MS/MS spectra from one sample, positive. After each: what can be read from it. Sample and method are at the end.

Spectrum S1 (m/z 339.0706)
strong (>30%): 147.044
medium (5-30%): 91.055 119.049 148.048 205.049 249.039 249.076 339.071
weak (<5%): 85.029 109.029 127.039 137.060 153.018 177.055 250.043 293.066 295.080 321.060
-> Likely formula C15H14O9 ([M+H]+, ion C15H15O9+). Elutes at 2.3 min.
Assigned peaks: 91.055 = C7H7+; 119.049 = C8H7O+; 147.044 = C9H7O2+; 205.049 = C11H9O4+; 249.039 = C12H9O6+ (loss of C3H6O3); 249.076 = C13H13O5+ (loss of C2H2O4); 293.066 = C14H13O7+ (loss of CH2O2); 321.060 = C15H13O8+ (loss of H2O); 339.071 = C15H15O9+ precursor

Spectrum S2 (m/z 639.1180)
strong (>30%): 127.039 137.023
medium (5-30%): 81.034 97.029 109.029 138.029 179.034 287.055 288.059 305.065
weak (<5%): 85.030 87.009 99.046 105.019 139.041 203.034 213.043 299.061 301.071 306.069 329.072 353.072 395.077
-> Likely formula C27H26O18 ([M+H]+, ion C27H27O18+). Elutes at 2.3 min.
Assigned peaks: 81.034 = C5H5O+; 97.029 = C5H5O2+; 105.019 = C3H5O4+; 109.029 = C6H5O2+; 127.039 = C6H7O3+; 137.023 = C7H5O3+; 179.034 = C9H7O4+; 203.034 = C11H7O4+; 287.055 = C15H11O6+; 301.071 = C16H13O6+; 305.065 = C15H13O7+; 395.077 = C21H15O8+
Structure candidates for C27H26O18 [M+H]+, most likely first: 10% O=C(O)CC(=O)OCC1OC(OC2=C(c3ccc(O)c(O)c3)OC3C=C(O)C=C(O)C3C2=O)C(O)C(OC(=O)CC(=O)O)C1O (in silico); 5% O=C(O)CC(=O)OCC1OC(OC2=C(c3ccc(O)c(O)c3)OC3C=C(O)C=C(O)C3C2=O)C(O)C(O)C1OC(=O)CC(=O)O (in silico); 85% none of these

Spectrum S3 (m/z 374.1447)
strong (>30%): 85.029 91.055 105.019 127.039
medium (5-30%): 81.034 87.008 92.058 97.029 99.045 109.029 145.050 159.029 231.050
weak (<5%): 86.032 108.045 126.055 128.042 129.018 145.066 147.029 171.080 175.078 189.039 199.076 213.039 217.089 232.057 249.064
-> Composition C16H24NO9+; not identified further. Likely class: Organooxygen compounds. Elutes at 2.4 min.
Assigned peaks: 81.034 = C5H5O+; 85.029 = C4H5O2+; 87.008 = C3H3O3+; 91.055 = C7H7+; 97.029 = C5H5O2+; 99.045 = C5H7O2+; 105.019 = C3H5O4+; 109.029 = C6H5O2+; 127.039 = C6H7O3+; 145.050 = C6H9O4+; 159.029 = C6H7O5+; 189.039 = C7H9O6+; 231.050 = C9H11O7+

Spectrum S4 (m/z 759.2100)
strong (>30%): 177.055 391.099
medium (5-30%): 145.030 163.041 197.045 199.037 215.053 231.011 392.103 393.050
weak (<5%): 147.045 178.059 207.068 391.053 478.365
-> Composition C34H40NaO18+; not identified further. Elutes at 1.8 min.
Assigned peaks: 177.055 = C10H9O3+; 197.045 = C9H9O5+; 199.037 = C10H8NaO3+; 215.053 = C7H12NaO6+; 231.011 = C6H8NaO8+

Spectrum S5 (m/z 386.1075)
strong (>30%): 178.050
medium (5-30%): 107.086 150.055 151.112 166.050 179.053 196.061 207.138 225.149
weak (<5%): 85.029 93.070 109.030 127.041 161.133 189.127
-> Likely formula C16H19NO10 ([M+H]+, ion C16H20NO10+). Elutes at 2.5 min.
Assigned peaks: 107.086 = C8H11+; 150.055 = C8H8NO2+; 151.112 = C10H15O+; 166.050 = C8H8NO3+; 178.050 = C9H8NO3+; 196.061 = C9H10NO4+; 207.138 = C13H19O2+

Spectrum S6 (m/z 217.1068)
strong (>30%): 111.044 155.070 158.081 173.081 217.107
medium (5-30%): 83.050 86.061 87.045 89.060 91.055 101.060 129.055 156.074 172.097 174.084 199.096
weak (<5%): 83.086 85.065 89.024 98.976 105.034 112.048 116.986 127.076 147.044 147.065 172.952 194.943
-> Composition C10H17O5+; not identified further. Elutes at 2.2 min.
Assigned peaks: 83.050 = C5H7O+; 87.045 = C4H7O2+; 89.060 = C4H9O2+; 91.055 = C7H7+; 101.060 = C5H9O2+; 111.044 = C6H7O2+; 127.076 = C7H11O2+ (loss of C3H6O3); 129.055 = C6H9O3+ (loss of C4H8O2); 147.044 = C9H7O2+ (loss of CH10O3); 155.070 = C8H11O3+ (loss of C2H6O2); 173.081 = C8H13O4+ (loss of C2H4O); 199.096 = C10H15O4+ (loss of H2O); 217.107 = C10H17O5+ precursor

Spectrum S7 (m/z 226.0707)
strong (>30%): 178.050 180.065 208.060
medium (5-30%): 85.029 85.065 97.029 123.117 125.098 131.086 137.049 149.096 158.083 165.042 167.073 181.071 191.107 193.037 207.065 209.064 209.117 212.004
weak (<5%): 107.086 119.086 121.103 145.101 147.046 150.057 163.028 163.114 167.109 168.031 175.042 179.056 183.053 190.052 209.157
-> Likely formula C10H11NO5 ([M+H]+, ion C10H12NO5+). Elutes at 2.0 min.
Assigned peaks: 85.029 = C4H5O2+; 85.065 = C5H9O+; 97.029 = C5H5O2+; 178.050 = C9H8NO3+ (loss of CH4O2); 180.065 = C9H10NO3+ (loss of CH2O2); 193.037 = C9H7NO4+•; 208.060 = C10H10NO4+ (loss of H2O)
Structure candidates for C10H11NO5 [M+H]+, most likely first: 35% HM2BOA, COc1ccc2c(c1OC)OC(O)C(=O)N2; 6% COc1c(CO)ccc2c1OC(O)C(=O)N2; 5% 7-amino-3-hydroxy-4,6-dimethoxy-3H-2-benzofuran-1-one, COc1cc(OC)c2c(c1N)C(=O)OC2O; 54% none of these

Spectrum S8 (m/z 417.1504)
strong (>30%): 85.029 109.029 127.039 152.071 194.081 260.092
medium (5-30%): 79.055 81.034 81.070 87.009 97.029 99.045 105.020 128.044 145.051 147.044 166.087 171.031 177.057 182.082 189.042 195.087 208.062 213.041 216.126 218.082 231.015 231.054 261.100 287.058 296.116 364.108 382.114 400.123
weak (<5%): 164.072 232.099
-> Likely formula C17H21NO10 ([M+NH4]+, ion C17H25N2O10+). Elutes at 2.0 min.
Assigned peaks: 79.055 = C6H7+; 81.034 = C5H5O+; 81.070 = C6H9+; 85.029 = C4H5O2+; 97.029 = C5H5O2+; 109.029 = C6H5O2+; 127.039 = C6H7O3+; 147.044 = C9H7O2+; 152.071 = C8H10NO2+; 164.072 = C9H10NO2+; 166.087 = C9H12NO2+; 182.082 = C9H12NO3+; 189.042 = C10H7NO3+•; 194.081 = C10H12NO3+; 208.062 = C10H10NO4+; 218.082 = C12H12NO3+; 231.015 = C8H7O8+; 260.092 = C14H14NO4+; 261.100 = C14H15NO4+•; 382.114 = C17H20NO9+ (loss of H2O + NH3); 400.123 = C17H22NO10+ (loss of NH3)
Structure candidates for C17H21NO10 [M+NH4]+, most likely first: 12% O=C(O)CC(=O)OCC1OC(N2C(=O)C3CC=CCC3C2=O)C(O)C(O)C1O (in silico); 88% none of these

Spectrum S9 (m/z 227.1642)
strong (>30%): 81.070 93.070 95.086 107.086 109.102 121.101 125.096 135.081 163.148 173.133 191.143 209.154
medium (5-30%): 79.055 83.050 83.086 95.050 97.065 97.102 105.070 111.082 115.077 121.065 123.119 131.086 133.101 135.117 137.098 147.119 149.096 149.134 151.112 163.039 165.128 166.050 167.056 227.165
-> Composition C13H23O3+; not identified further. Elutes at 2.4 min.
Assigned peaks: 79.055 = C6H7+; 81.070 = C6H9+; 83.050 = C5H7O+; 83.086 = C6H11+; 93.070 = C7H9+; 95.050 = C6H7O+; 95.086 = C7H11+; 97.065 = C6H9O+; 97.102 = C7H13+; 105.070 = C8H9+; 107.086 = C8H11+; 109.102 = C8H13+; 121.065 = C8H9O+; 121.101 = C9H13+; 125.096 = C8H13O+; 131.086 = C10H11+ (loss of C3H12O3); 133.101 = C10H13+ (loss of C3H10O3); 135.117 = C10H15+ (loss of C3H8O3); 149.096 = C10H13O+ (loss of C3H10O2); 151.112 = C10H15O+ (loss of C3H8O2); 163.148 = C12H19+ (loss of CH2O2 + H2O); 165.128 = C11H17O+ (loss of C2H6O2); 173.133 = C13H17+ (loss of 3 H2O); 191.143 = C13H19O+ (loss of 2 H2O); 209.154 = C13H21O2+ (loss of H2O); 227.165 = C13H23O3+ precursor

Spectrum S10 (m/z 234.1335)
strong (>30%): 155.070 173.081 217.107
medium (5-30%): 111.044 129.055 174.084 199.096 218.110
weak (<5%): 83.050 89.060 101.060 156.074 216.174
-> Composition C10H20NO5+; not identified further. Elutes at 2.4 min.
Assigned peaks: 89.060 = C4H9O2+; 101.060 = C5H9O2+; 111.044 = C6H7O2+; 129.055 = C6H9O3+; 155.070 = C8H11O3+ (loss of C2H9NO2); 173.081 = C8H13O4+ (loss of C2H7NO); 199.096 = C10H15O4+ (loss of H2O + NH3); 217.107 = C10H17O5+ (loss of NH3)

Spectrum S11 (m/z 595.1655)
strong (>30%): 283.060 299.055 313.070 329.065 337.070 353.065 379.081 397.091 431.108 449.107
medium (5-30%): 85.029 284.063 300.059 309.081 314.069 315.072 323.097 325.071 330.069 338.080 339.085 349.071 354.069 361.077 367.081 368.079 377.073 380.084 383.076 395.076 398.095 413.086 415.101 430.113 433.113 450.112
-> Level 3: related to the [M+H-H2O]+ ion of Neoeriocitrin, CC1OC(OC2C(Oc3cc(O)c4c(c3)OC(c3ccc(O)c(O)c3)CC4=O)OC(CO)C(O)C2O)C(O)C(O)C1O, with +O (+15.9949 Da). Ion formula C27H31O15+. The formula is firmer than the structure. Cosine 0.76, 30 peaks. Elutes at 2.2 min.
Assigned peaks: 85.029 = C4H5O2+; 283.060 = C16H11O5+; 299.055 = C16H11O6+; 309.081 = C11H17O10+; 313.070 = C17H13O6+; 323.097 = C12H19O10+; 325.071 = C18H13O6+; 329.065 = C17H13O7+; 337.070 = C19H13O6+; 338.080 = C19H14O6+•; 353.065 = C19H13O7+; 361.077 = C14H17O11+; 367.081 = C20H15O7+; 377.073 = C14H17O12+; 383.076 = C20H15O8+; 397.091 = C21H17O8+; 413.086 = C21H17O9+; 433.113 = C21H21O10+; 449.107 = C21H21O11+

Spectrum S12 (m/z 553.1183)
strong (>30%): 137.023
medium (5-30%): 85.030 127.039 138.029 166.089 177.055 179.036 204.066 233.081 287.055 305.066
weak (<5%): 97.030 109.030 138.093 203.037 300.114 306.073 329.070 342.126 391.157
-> Likely formula C24H24O15 ([M+H]+, ion C24H25O15+). Elutes at 2.1 min.
Assigned peaks: 127.039 = C6H7O3+; 137.023 = C7H5O3+; 177.055 = C10H9O3+; 233.081 = C13H13O4+; 287.055 = C15H11O6+; 305.066 = C15H13O7+
Structure candidates for C24H24O15 [M+H]+, most likely first: 11% O=C(O)CC(=O)OCC1OC(OC2=C(c3cc(O)c(O)c(O)c3)OC3C=C(O)C=C(O)C3=C2)C(O)C(O)C1O; 3% O=C(CC(=O)OC1OC(CO)C(O)C(O)C1O)OC1=C(c2ccc(O)c(O)c2)OC2C=C(O)C=C(O)C2C1=O; 86% none of these

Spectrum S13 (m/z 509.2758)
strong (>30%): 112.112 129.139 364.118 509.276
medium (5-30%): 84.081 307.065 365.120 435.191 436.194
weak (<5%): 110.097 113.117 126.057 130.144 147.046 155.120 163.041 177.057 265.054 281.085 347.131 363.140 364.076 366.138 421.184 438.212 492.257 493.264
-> Likely formula C28H36N4O5 ([M+H]+, ion C28H37N4O5+). Elutes at 2.0 min.
Assigned peaks: 84.081 = C5H10N+; 112.112 = C7H14N+; 129.139 = C7H17N2+; 435.191 = C25H27N2O5+ (loss of C3H10N2); 509.276 = C28H37N4O5+ precursor

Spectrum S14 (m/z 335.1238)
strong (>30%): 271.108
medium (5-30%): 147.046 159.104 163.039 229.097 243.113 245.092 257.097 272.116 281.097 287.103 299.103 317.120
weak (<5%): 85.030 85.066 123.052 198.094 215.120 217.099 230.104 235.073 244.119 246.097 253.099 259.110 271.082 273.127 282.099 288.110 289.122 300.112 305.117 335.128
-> Composition C16H19N2O6+; not identified further. Elutes at 1.9 min.
Assigned peaks: 163.039 = C9H7O3+; 229.097 = C13H13N2O2+; 243.113 = C14H15N2O2+ (loss of C2H4O4); 245.092 = C13H13N2O3+ (loss of C3H6O3); 253.099 = C15H13N2O2+ (loss of CH6O4); 271.108 = C15H15N2O3+ (loss of CH2O2 + H2O); 272.116 = C15H16N2O3+•; 287.103 = C15H15N2O4+ (loss of CH4O2); 299.103 = C16H15N2O4+ (loss of 2 H2O); 335.128 = C16H19N2O6+ precursor

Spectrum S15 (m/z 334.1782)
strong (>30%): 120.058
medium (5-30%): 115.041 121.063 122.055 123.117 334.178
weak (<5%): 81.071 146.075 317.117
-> Unknown. Elutes at 2.2 min.

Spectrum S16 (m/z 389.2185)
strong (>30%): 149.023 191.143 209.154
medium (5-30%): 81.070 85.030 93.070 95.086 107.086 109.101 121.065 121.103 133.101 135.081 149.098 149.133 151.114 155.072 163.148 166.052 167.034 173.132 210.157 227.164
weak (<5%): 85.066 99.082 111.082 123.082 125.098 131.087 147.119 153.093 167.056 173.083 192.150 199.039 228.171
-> Likely formula C19H32O8 ([M+H]+, ion C19H33O8+). Elutes at 2.3 min.
Assigned peaks: 81.070 = C6H9+; 93.070 = C7H9+; 95.086 = C7H11+; 107.086 = C8H11+; 109.101 = C8H13+; 121.065 = C8H9O+; 133.101 = C10H13+; 135.081 = C9H11O+; 149.023 = C8H5O3+; 149.133 = C11H17+; 163.148 = C12H19+; 167.034 = C8H7O4+; 173.132 = C13H17+; 191.143 = C13H19O+; 209.154 = C13H21O2+; 227.164 = C13H23O3+

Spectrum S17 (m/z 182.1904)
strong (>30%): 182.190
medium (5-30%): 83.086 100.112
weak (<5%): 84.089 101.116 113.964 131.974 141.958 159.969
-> Composition C12H24N+; not identified further. Likely class: Organonitrogen compounds. Elutes at 2.4 min.
Assigned peaks: 83.086 = C6H11+ (loss of C6H13N); 100.112 = C6H14N+ (loss of C6H10); 182.190 = C12H24N+ precursor

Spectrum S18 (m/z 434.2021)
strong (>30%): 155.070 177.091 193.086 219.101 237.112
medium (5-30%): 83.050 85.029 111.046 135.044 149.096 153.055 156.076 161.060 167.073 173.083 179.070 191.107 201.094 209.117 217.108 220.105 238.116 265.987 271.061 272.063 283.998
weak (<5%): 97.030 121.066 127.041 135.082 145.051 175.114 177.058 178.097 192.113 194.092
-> Likely formula C19H28O10 ([M+NH4]+, ion C19H32NO10+). Elutes at 2.1 min.
Assigned peaks: 83.050 = C5H7O+; 85.029 = C4H5O2+; 135.044 = C8H7O2+; 149.096 = C10H13O+; 153.055 = C8H9O3+; 155.070 = C8H11O3+; 161.060 = C10H9O2+; 167.073 = C12H9N+•; 177.091 = C11H13O2+; 179.070 = C10H11O3+; 191.107 = C12H15O2+; 193.086 = C11H13O3+; 209.117 = C12H17O3+; 217.108 = C10H17O5+; 219.101 = C13H15O3+; 237.112 = C13H17O4+; 272.063 = C7H14NO10+

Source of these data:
Sample origin: Zea mays
MS platform: Q-Exactive
Method: Q-Exactive LC-MS/MS
Health: healthy
Data set: 3D-Maize I
Accession: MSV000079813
